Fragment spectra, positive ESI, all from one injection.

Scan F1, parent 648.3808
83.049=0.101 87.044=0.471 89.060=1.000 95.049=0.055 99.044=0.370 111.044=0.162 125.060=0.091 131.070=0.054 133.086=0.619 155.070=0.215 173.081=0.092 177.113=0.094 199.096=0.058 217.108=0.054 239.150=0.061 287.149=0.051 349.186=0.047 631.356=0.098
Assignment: Ion C28H58NO15+, likely [M+NH4]+ of C28H54O15; structure open. Confidence 0.97. RT 4.2 min.
Peaks:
- 83.049: C5H7O+
- 87.044: C4H7O2+
- 89.060: C4H9O2+
- 95.049: C6H7O+
- 99.044: C5H7O2+
- 111.044: C6H7O2+
- 125.060: C7H9O2+
- 131.070: C6H11O3+
- 133.086: C6H13O3+
- 155.070: C8H11O3+
- 173.081: C8H13O4+
- 177.113: C8H17O4+
- 199.096: C10H15O4+
- 217.108: C10H17O5+
- 239.150: C10H23O6+
- 287.149: C14H23O6+
- 349.186: C16H29O8+
Chance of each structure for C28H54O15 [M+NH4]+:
- OCCOCCOCCOCCOCCOCCOC1COC2C(OCCOCCOCCOCCOCCO)COC12 (in silico) 14%
- not listed 86%

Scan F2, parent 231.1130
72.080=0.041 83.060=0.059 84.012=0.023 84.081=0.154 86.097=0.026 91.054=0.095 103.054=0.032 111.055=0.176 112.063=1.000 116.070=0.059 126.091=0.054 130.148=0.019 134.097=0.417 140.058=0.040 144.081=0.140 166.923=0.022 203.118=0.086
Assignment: Ion formula C13H15N2O2+; adduct and structure open. Confidence 1.00. RT 4.3 min.
Peaks:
- 72.080: C4H10N+
- 83.060: C4H7N2+
- 84.081: C5H10N+
- 91.054: C7H7+
- 111.055: C5H7N2O+
- 116.070: C5H10NO2+
- 126.091: C7H12NO+
- 134.097: C9H12N+ loss of C4H3NO2
- 144.081: C10H10N+ loss of C3H5NO2
- 203.118: C12H15N2O+ loss of CO

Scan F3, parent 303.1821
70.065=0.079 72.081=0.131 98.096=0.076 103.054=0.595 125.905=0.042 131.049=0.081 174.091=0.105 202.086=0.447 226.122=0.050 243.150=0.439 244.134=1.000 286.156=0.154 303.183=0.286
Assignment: Formula only (level 4): C16H22N4O2, [M+H]+. RT 4.3 min.
Peaks:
- 70.065: C4H8N+
- 72.081: C4H10N+
- 98.096: C6H12N+
- 103.054: C8H7+
- 131.049: C9H7O+
- 174.091: C11H12NO+
- 202.086: C12H12NO2+
- 226.122: C15H16NO+ loss of CH7N3O
- 243.150: C15H19N2O+ loss of CH4N2O
- 244.134: C15H18NO2+ loss of CH5N3
- 303.183: precursor

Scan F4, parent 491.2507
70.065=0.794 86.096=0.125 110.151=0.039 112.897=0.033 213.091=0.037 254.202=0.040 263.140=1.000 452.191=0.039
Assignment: Ion C24H35N4O7+, likely [M+H]+ of C24H34N4O7; structure open. Confidence 0.97. RT 4.3 min.
Peaks:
- 70.065: C4H8N+
- 86.096: C5H12N+
- 263.140: C14H19N2O3+
Chance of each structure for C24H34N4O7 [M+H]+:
- CC(C)C(NC(=O)C(N)CCC(=O)O)C(=O)N1CCCC1C(=O)NC(Cc1ccccc1)C(=O)O (in silico) 17%
- CCC(C)C(NC(=O)C(N)CC(=O)O)C(=O)N1CCCC1C(=O)NC(Cc1ccccc1)C(=O)O 10%
- not listed 73%

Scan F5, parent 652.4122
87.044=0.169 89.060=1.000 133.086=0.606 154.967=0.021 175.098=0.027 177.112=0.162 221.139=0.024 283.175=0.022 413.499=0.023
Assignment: Formula C28H58O15, ion [M+NH4]+. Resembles HO-PEG14-OH (OCCOCCOCCOCCOCCOCCOCCOCCOCCOCCOCCOCCOCCOCCO) but not peak for peak; possibly an isomer. RT 4.4 min.
Peaks:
- 87.044: C4H7O2+
- 89.060: C4H9O2+
- 133.086: C6H13O3+
- 177.112: C8H17O4+
- 221.139: C10H21O5+

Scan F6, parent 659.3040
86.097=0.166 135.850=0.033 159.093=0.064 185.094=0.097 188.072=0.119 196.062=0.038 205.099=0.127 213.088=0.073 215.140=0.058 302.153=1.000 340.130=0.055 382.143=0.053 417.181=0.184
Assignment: Ion C31H43N6O10+, likely [M+H]+ of C31H42N6O10; structure open. Class: Polypeptides. Confidence 1.00. RT 4.5 min.
Peaks:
- 86.097: C5H12N+
- 213.088: C10H9N6+
- 215.140: C10H19N2O3+
- 302.153: C21H20NO+
- 340.130: C18H18N3O4+
- 417.181: C25H25N2O4+

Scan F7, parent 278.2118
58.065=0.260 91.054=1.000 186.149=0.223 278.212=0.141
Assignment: Ion C17H28NO2+, likely [M]+ of C17H28NO2; structure open. Class: Benzene and substituted derivatives. Confidence 0.91. RT 4.5 min.
Peaks:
- 58.065: C3H8N+
- 91.054: C7H7+
- 186.149: C10H20NO2+ loss of C7H8
- 278.212: precursor
Chance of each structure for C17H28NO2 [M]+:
- C[N+](C)(CCCCCCCC(=O)O)Cc1ccccc1 (in silico) 24%
- not listed 76%

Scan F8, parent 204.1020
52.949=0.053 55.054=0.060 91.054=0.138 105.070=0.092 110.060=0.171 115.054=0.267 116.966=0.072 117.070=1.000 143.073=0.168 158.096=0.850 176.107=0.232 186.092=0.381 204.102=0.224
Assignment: Ion formula C12H14NO2+; adduct and structure open. Confidence 0.99. RT 4.6 min.
Peaks:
- 55.054: C4H7+
- 91.054: C7H7+
- 105.070: C8H9+ loss of C4H5NO2
- 110.060: C6H8NO+ loss of C6H6O
- 115.054: C9H7+ loss of C3H7NO2
- 117.070: C9H9+ loss of C3H5NO2
- 143.073: C10H9N+•
- 158.096: C11H12N+ loss of CH2O2
- 176.107: C11H14NO+ loss of CO
- 186.092: C12H12NO+ loss of H2O
- 204.102: precursor

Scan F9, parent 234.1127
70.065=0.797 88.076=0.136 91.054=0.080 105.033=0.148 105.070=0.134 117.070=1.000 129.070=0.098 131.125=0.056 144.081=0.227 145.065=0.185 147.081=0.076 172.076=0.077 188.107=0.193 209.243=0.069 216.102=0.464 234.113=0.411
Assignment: Ion formula C13H16NO3+; adduct and structure open. Confidence 1.00. RT 4.7 min.
Peaks:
- 70.065: C4H8N+
- 88.076: C4H10NO+
- 91.054: C7H7+
- 105.033: C7H5O+
- 105.070: C8H9+
- 117.070: C9H9+
- 129.070: C10H9+
- 144.081: C10H10N+ loss of C3H6O3
- 145.065: C10H9O+ loss of C3H7NO2
- 147.081: C10H11O+ loss of C3H5NO2
- 172.076: C11H10NO+ loss of C2H6O2
- 188.107: C12H14NO+ loss of CH2O2
- 216.102: C13H14NO2+ loss of H2O
- 234.113: precursor

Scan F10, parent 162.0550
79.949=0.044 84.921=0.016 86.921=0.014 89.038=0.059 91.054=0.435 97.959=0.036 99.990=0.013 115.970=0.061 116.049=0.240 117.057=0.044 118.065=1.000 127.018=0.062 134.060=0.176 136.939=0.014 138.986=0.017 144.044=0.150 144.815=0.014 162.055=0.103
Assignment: Neutral formula C9H7NO2 ([M+H]+); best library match Indole-3-carboxylic acid, SMILES O=C(O)c1c[nH]c2ccccc12. Class: Indoles and derivatives. RT 4.7 min.
Peaks:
- 89.038: C7H5+ loss of C2H3NO2
- 91.054: C7H7+ loss of C2HNO2
- 116.049: C8H6N+ loss of CH2O2
- 118.065: C8H8N+ loss of CO2
- 134.060: C8H8NO+ loss of CO
- 144.044: C9H6NO+ loss of H2O
- 162.055: precursor

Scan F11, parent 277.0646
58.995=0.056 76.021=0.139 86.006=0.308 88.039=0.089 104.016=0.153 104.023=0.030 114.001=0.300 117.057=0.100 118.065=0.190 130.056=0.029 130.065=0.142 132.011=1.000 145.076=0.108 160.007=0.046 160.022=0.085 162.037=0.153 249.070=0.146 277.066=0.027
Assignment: Ion C13H13N2O3S+, likely [M+H]+ of C13H12N2O3S; structure open. Confidence 0.83. RT 5.0 min.
Peaks:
- 58.995: C2H3S+
- 76.021: C2H6NS+
- 86.006: C3H4NS+
- 88.039: C3H6NO2+
- 104.016: C3H6NOS+
- 114.001: C4H4NOS+
- 118.065: C8H8N+
- 130.065: C9H8N+
- 132.011: C4H6NO2S+
- 145.076: C9H9N2+
- 160.022: C9H6NS+
- 162.037: C9H8NS+
- 277.066: precursor
Chance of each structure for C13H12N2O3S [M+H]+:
- O=C(O)C1CSC(c2c[nH]c3ccccc23)C(=O)N1 (in silico) 9%
- O=C(O)C1CSC(=O)C(c2c[nH]c3ccccc23)N1 (in silico) 4%
- not listed 87%

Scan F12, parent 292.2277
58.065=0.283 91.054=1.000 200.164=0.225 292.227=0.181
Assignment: Ion C18H30NO2+, likely [M]+ of C18H30NO2; structure open. Class: Benzene and substituted derivatives. Confidence 0.92. RT 5.2 min.
Peaks:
- 58.065: C3H8N+
- 91.054: C7H7+
- 200.164: C11H22NO2+ loss of C7H8
- 292.227: precursor
Chance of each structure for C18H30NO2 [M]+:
- C[N+](C)(CCCCCCCCC(=O)O)Cc1ccccc1 (in silico) 13%
- not listed 87%

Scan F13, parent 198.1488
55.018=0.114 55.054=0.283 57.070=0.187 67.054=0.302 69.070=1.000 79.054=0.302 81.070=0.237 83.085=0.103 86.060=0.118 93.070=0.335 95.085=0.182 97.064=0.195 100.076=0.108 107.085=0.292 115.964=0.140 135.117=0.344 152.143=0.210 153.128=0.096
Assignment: Ion formula C11H20NO2+; adduct and structure open. Confidence 0.98. RT 5.4 min.
Peaks:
- 55.018: C3H3O+
- 55.054: C4H7+
- 57.070: C4H9+
- 67.054: C5H7+
- 69.070: C5H9+
- 79.054: C6H7+
- 81.070: C6H9+
- 83.085: C6H11+
- 86.060: C4H8NO+
- 93.070: C7H9+
- 95.085: C7H11+
- 97.064: C6H9O+
- 100.076: C5H10NO+ loss of C6H10O
- 107.085: C8H11+ loss of C3H9NO2
- 135.117: C10H15+ loss of CH5NO2
- 152.143: C10H18N+ loss of CH2O2
- 153.128: C10H17O+ loss of CH3NO

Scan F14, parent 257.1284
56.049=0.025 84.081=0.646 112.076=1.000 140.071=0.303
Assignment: Ion formula C15H17N2O2+; adduct and structure open. Confidence 1.00. RT 5.6 min.
Peaks:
- 84.081: C5H10N+
- 112.076: C6H10NO+
- 140.071: C7H10NO2+

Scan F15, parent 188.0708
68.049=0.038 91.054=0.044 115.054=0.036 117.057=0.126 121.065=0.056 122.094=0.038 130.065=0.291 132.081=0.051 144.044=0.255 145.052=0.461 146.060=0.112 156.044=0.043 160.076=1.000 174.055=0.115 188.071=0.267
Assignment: Ion formula C11H10NO2+; adduct and structure open. Confidence 0.99. RT 5.7 min.
Peaks:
- 91.054: C7H7+ loss of C4H3NO2
- 117.057: C8H7N+•
- 121.065: C8H9O+ loss of C3HNO
- 130.065: C9H8N+ loss of C2H2O2
- 132.081: C9H10N+ loss of C2O2
- 144.044: C9H6NO+ loss of C2H4O
- 145.052: C9H7NO+•
- 146.060: C9H8NO+ loss of C2H2O
- 156.044: C10H6NO+ loss of CH4O
- 160.076: C10H10NO+ loss of CO
- 174.055: C10H8NO2+ loss of CH2
- 188.071: precursor

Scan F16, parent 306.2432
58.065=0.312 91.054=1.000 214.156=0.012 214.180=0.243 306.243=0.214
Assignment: Ion C19H32NO2+, likely [M]+ of C19H32NO2; structure open. Class: Benzene and substituted derivatives. Confidence 0.98. RT 5.8 min.
Peaks:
- 58.065: C3H8N+
- 91.054: C7H7+
- 214.180: C12H24NO2+ loss of C7H8
- 306.243: precursor
Chance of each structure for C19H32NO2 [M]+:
- C[N+](C)(CCCCCCCCCC(=O)O)Cc1ccccc1 (in silico) 21%
- not listed 79%

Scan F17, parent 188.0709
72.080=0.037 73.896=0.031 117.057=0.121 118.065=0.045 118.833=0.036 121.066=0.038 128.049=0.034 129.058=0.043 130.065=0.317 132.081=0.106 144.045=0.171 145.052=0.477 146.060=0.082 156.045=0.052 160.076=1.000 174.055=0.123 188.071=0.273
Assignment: Ion formula C11H10NO2+; adduct and structure open. Confidence 0.99. RT 6.2 min.
Peaks:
- 117.057: C8H7N+•
- 118.065: C8H8N+ loss of C3H2O2
- 130.065: C9H8N+ loss of C2H2O2
- 132.081: C9H10N+ loss of C2O2
- 144.045: C9H6NO+ loss of C2H4O
- 145.052: C9H7NO+•
- 146.060: C9H8NO+ loss of C2H2O
- 156.045: C10H6NO+ loss of CH4O
- 160.076: C10H10NO+ loss of CO
- 174.055: C10H8NO2+ loss of CH2
- 188.071: precursor

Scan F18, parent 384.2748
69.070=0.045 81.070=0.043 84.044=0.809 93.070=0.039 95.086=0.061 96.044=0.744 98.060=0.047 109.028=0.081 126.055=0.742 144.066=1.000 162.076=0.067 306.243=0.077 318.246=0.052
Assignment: Ion formula C21H38NO5+; adduct and structure open. Class: Organooxygen compounds. Confidence 0.95. RT 6.4 min.
Peaks:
- 69.070: C5H9+
- 81.070: C6H9+
- 84.044: C4H6NO+
- 95.086: C7H11+
- 96.044: C5H6NO+
- 98.060: C5H8NO+
- 109.028: C6H5O2+
- 126.055: C6H8NO2+
- 144.066: C6H10NO3+
- 162.076: C6H12NO4+
- 306.243: C19H32NO2+ loss of C2H6O3

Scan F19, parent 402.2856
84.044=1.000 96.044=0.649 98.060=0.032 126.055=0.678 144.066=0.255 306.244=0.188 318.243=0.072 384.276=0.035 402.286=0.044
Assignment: Ion formula C21H40NO6+; adduct and structure open. Class: Organooxygen compounds. Confidence 1.00. RT 6.5 min.
Peaks:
- 84.044: C4H6NO+
- 96.044: C5H6NO+
- 126.055: C6H8NO2+
- 144.066: C6H10NO3+
- 318.243: C20H32NO2+ loss of CH8O4
- 402.286: precursor

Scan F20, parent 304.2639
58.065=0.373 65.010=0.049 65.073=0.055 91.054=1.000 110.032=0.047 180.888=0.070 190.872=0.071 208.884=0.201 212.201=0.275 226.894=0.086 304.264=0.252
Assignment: Ion C20H34NO+, likely [M]+ of C20H34NO; structure open. Class: Benzene and substituted derivatives. Confidence 0.94. RT 6.6 min.
Peaks:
- 58.065: C3H8N+
- 91.054: C7H7+
- 212.201: C13H26NO+ loss of C7H8
- 304.264: precursor
Chance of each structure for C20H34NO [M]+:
- CC(=O)CCCCCCCCC[N+](C)(C)Cc1ccccc1 (in silico) 22%
- not listed 78%

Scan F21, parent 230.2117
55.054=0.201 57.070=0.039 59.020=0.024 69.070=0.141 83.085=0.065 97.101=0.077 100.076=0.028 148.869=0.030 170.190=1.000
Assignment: Ion C13H28NO2+, likely [M+H]+ of C13H27NO2; structure open. Class: Carboxylic acids and derivatives. Confidence 0.99. RT 7.4 min.
Peaks:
- 55.054: C4H7+
- 69.070: C5H9+
- 83.085: C6H11+
- 97.101: C7H13+
- 170.190: C11H24N+ loss of C2H4O2

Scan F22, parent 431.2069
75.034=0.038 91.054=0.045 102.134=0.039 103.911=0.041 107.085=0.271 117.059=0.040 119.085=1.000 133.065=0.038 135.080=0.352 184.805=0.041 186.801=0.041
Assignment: Ion formula C24H31O7+; adduct and structure open. Confidence 0.98. RT 7.4 min.
Peaks:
- 91.054: C7H7+
- 107.085: C8H11+
- 119.085: C9H11+
- 135.080: C9H11O+

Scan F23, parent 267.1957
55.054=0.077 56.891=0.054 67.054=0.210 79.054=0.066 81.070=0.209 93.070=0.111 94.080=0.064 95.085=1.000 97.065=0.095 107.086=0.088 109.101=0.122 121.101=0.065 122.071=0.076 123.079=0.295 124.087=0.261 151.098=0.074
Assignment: Ion formula C16H27O3+; adduct and structure open. Confidence 0.99. RT 7.9 min.
Peaks:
- 55.054: C4H7+
- 67.054: C5H7+
- 79.054: C6H7+
- 81.070: C6H9+
- 93.070: C7H9+
- 95.085: C7H11+
- 97.065: C6H9O+
- 107.086: C8H11+
- 109.101: C8H13+
- 121.101: C9H13+

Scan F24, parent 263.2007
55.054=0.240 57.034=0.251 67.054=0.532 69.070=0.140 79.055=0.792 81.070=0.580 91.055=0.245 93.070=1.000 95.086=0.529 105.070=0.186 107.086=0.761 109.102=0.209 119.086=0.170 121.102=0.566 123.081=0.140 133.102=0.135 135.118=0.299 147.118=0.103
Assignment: Ion formula C17H27O2+; adduct and structure open. Class: Fatty Acyls. Confidence 1.00. RT 8.7 min.
Peaks:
- 55.054: C4H7+
- 57.034: C3H5O+
- 67.054: C5H7+
- 69.070: C5H9+
- 79.055: C6H7+
- 81.070: C6H9+
- 91.055: C7H7+
- 93.070: C7H9+
- 95.086: C7H11+
- 105.070: C8H9+
- 107.086: C8H11+
- 109.102: C8H13+
- 119.086: C9H11+
- 121.102: C9H13+
- 123.081: C8H11O+
- 133.102: C10H13+

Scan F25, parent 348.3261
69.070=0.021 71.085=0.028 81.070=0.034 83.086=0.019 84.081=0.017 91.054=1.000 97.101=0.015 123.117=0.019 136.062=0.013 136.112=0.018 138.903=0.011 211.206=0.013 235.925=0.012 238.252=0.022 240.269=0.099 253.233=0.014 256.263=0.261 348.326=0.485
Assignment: Ion formula C23H42NO+; adduct and structure open. Class: Benzene and substituted derivatives. Confidence 1.00. RT 8.8 min.
Peaks:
- 91.054: C7H7+
- 240.269: C16H34N+
- 256.263: C16H34NO+ loss of C7H8
- 348.326: precursor

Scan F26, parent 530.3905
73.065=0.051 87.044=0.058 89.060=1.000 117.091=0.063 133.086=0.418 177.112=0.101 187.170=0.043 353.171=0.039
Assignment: Ion C25H56NO10+, likely [M+NH4]+ of C25H52O10; structure open. Class: Glycerolipids. Confidence 0.99. RT 8.9 min.
Peaks:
- 73.065: C4H9O+
- 87.044: C4H7O2+
- 89.060: C4H9O2+
- 117.091: C6H13O2+
- 133.086: C6H13O3+
- 177.112: C8H17O4+
Chance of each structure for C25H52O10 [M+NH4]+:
- CCCCCCCCOCC(O)COCCOCCOCCOCCOCCOCCOCCO (in silico) 6%
- CCCCC(CC)COCC(O)COCCOCCOCCOCCOCCOCCOCCO (in silico) 4%
- not listed 90%

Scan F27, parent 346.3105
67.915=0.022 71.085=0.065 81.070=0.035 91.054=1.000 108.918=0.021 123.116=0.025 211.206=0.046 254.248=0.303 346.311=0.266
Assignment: Ion C23H40NO+, likely [M]+ of C23H40NO; structure open. Class: Benzene and substituted derivatives. Confidence 0.89. RT 9.0 min.
Peaks:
- 71.085: C5H11+
- 91.054: C7H7+
- 211.206: C14H27O+
- 254.248: C16H32NO+ loss of C7H8
- 346.311: precursor
Chance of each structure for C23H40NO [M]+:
- CC(=O)CCCCCCCCCCCC[N+](C)(C)Cc1ccccc1 6%
- CCCCCCCCCCCC(=O)CC[N+](C)(C)Cc1ccccc1 (in silico) 4%
- CCCCCCCCC(=O)CCCCC[N+](C)(C)Cc1ccccc1 (in silico) 3%
- not listed 87%

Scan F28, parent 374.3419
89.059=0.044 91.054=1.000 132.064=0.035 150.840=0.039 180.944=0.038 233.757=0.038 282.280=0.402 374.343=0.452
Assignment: Ion C25H44NO+, likely [M]+ of C25H44NO; structure open. Class: Benzene and substituted derivatives. Confidence 0.94. RT 9.1 min.
Peaks:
- 91.054: C7H7+
- 282.280: C18H36NO+ loss of C7H8
- 374.343: precursor
Chance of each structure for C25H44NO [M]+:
- benzyl-hexadecanoyl-dimethylazanium, CCCCCCCCCCCCCCCC(=O)[N+](C)(C)Cc1ccccc1 16%
- CC(=O)CCCCCCCCCCCCCC[N+](C)(C)Cc1ccccc1 (in silico) 14%
- not listed 70%

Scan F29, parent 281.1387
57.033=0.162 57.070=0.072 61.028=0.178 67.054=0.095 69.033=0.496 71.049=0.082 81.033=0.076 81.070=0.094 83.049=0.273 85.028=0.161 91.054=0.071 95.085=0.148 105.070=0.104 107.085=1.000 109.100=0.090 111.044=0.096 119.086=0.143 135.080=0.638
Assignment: Ion formula C15H21O5+; adduct and structure open. Confidence 1.00. RT 9.2 min.
Peaks:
- 57.033: C3H5O+
- 57.070: C4H9+
- 61.028: C2H5O2+
- 67.054: C5H7+
- 69.033: C4H5O+
- 71.049: C4H7O+
- 81.033: C5H5O+
- 81.070: C6H9+
- 83.049: C5H7O+
- 85.028: C4H5O2+
- 91.054: C7H7+
- 95.085: C7H11+
- 105.070: C8H9+
- 107.085: C8H11+
- 109.100: C8H13+
- 111.044: C6H7O2+
- 119.086: C9H11+
- 135.080: C9H11O+
Chance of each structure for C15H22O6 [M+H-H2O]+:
- Cc1ccc(C2OC(CO)C(O)C(C(O)CO)O2)cc1C 27%
- Cc1ccc(C2OCC(O)C(C(O)C(O)CO)O2)cc1C 9%
- Cc1ccc(C2OCC(O)C(C(O)C(O)CO)O2)c(C)c1 7%
- not listed 57%

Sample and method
Organism: Amycolatopsis japonicum
MS platform: Orbitrap ID-X
Preparation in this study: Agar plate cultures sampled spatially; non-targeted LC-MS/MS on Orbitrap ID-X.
Genotype: EDDS gene deletion mutant
Setting: agar plate
Title: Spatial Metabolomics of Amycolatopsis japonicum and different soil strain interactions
Keywords: Amycolatopsis japonicum, Soil bacteria, Metabolic interaction
